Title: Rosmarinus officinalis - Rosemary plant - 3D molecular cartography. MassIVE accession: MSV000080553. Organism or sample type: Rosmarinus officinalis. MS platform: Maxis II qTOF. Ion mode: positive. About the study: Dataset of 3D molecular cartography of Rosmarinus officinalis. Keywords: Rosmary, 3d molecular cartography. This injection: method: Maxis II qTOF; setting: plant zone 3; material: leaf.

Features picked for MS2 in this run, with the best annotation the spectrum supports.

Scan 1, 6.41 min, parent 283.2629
247.240,100[C18H31+ (2 H2O lost)]  265.252,99[C18H33O+ (H2O lost)]  153.130,36  167.143,32[C11H19O+ (C7H16O lost)]  97.100,29[C7H13+ (C11H22O2 lost)]
209.185,26  139.112,24[C9H15O+ (C9H20O lost)]  85.101,24[C6H13+ (C12H22O2 lost)]  177.161,22  181.158,21[C12H21O+ (C6H14O lost)]
121.103,20  83.086,20  149.132,19[C11H17+ (C7H18O2 lost)]  247.267,19
Interpretation: Composition C18H35O2+; not identified further. (p = 1.00)

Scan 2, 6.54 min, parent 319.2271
301.216,100[C20H29O2+ (H2O lost)]  191.106,74[C12H15O2+ (C8H16O lost)]  165.091,58[C10H13O2+ (C10H18O lost)]  205.122,46[C13H17O2+ (C7H14O lost)]  97.101,20[C7H13+]
219.138,17[C14H19O2+ (C6H12O lost)]  259.170,14[C17H23O2+ (C3H8O lost)]  245.154,14[C16H21O2+ (C4H10O lost)]  319.224,14[C20H31O3+ precursor]  217.122,13[C14H17O2+ (C6H14O lost)]
163.074,10[C10H11O2+ (C10H20O lost)]  203.105,9  283.205,6[C20H27O+ (2 H2O lost)]  149.060,6[C9H9O2+ (C11H22O lost)]
Interpretation: Likely formula C20H30O3 ([M+H]+, ion C20H31O3+). Class: Prenol lipids. (p = 0.86).
Ranked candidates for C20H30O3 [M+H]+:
0.06 Demethylsalvicanol, CC(C)c1cc2c(c(O)c1O)CC1(O)CCCC(C)(C)C1CC2
0.05 11,20-dihydroxyferruginol, CC(C)c1cc2c(c(O)c1O)C1(CO)CCCC(C)(C)C1CC2
0.89 not listed

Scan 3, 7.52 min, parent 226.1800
226.179,100[C13H24NO2+ precursor]  209.153,72[C13H21O2+ (NH3 lost)]  173.132,70[C13H17+ (2 H2O + NH3 lost)]  191.145,49  131.085,34[C10H11+ (C3H13NO2 lost)]
208.169,29[C13H22NO+ (H2O lost)]  149.134,25  107.087,25  93.070,23[C7H9+ (C6H15NO2 lost)]  95.085,22[C7H11+ (C6H13NO2 lost)]
81.071,21  121.099,14  97.064,12[C6H9O+ (C7H15NO lost)]  117.073,10
Interpretation: Composition C13H24NO2+; not identified further. (p = 0.99)

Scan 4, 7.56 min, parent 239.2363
71.085,100[C5H11+ (C11H20O lost)]  95.086,93[C7H11+ (C9H20O lost)]  239.235,82[C16H31O+ precursor]  83.086,76[C6H11+ (C10H20O lost)]  123.116,65[C9H15+ (C7H16O lost)]
85.101,22[C6H13+ (C10H18O lost)]  97.101,21[C7H13+ (C9H18O lost)]  81.069,20[C6H9+ (C10H22O lost)]  85.067,20  137.160,18
79.054,16[C6H7+ (C10H24O lost)]  99.115,15  139.149,14[C10H19+ (C6H12O lost)]  137.132,10[C10H17+ (C6H14O lost)]
Interpretation: Composition C16H31O+; not identified further. Class: Fatty Acyls. (p = 1.00)

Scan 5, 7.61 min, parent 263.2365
263.238,100[C18H31O+ precursor]  245.224,47[C18H29+ (H2O lost)]  99.079,23[C6H11O+ (C12H20 lost)]  71.087,14  163.153,13
135.112,8  207.173,8[C14H23O+ (C4H8 lost)]  161.133,7[C12H17+ (C6H14O lost)]  203.184,5  109.059,5
127.103,4  167.146,4  193.161,4  181.152,4
Interpretation: Composition C18H31O+; not identified further. (p = 0.92)

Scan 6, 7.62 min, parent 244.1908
244.190,100[C13H26NO3+ precursor]  163.147,65[C12H19+ (CH7NO3 lost)]  181.162,48  226.180,35[C13H24NO2+ (H2O lost)]  121.100,22[C9H13+ (C4H13NO3 lost)]
209.153,21[C13H21O2+ (H2O + NH3 lost)]  83.086,17[C6H11+ (C7H15NO3 lost)]  97.101,16[C7H13+ (C6H13NO3 lost)]  173.147,16  95.088,14
198.181,11  147.120,10  79.055,9  131.083,9
Interpretation: Likely formula C13H25NO3 ([M+H]+, ion C13H26NO3+). (p = 0.91).
Ranked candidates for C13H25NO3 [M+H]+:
0.13 N-Undecanoylglycine, CCCCCCCCCCC(=O)NCC(=O)O
0.87 not listed

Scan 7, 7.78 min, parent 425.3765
425.375,100[C30H49O+ precursor]  191.180,64[C14H23+]  149.131,34[C11H17+]  269.226,20[C20H29+ (C10H20O lost)]  255.209,19[C19H27+ (C11H22O lost)]
407.366,17[C30H47+ (H2O lost)]  219.183,16  93.067,14  287.232,14  121.100,13
165.130,13  187.147,13[C14H19+]  135.119,12  173.142,12
Interpretation: Composition C30H49O+; not identified further. Class: Prenol lipids. (p = 0.99).
Ranked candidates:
0.18 Lupenone, C=C(C)C1CCC2(C)CCC3(C)C(CCC4C5(C)CCC(=O)C(C)(C)C5CCC43C)C12 as [M+H]+
0.04 Uvaol, CC1CCC2(CO)CCC3(C)C(=CCC4C5(C)CCC(O)C(C)(C)C5CCC43C)C2C1C as [M+H-H2O]+
0.78 not listed

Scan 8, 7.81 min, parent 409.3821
409.381,100[C30H49+ precursor]  191.179,20[C14H23+]  203.179,14[C15H23+]  163.148,12[C12H19+]  109.100,11
149.132,11[C11H17+]  95.087,11  205.193,10[C15H25+]  217.197,10  189.168,10
123.117,8[C9H15+]  271.243,8[C20H31+ (C10H18 lost)]  135.116,7[C10H15+]  177.166,7
Interpretation: Composition C30H49+; not identified further. (p = 1.00)
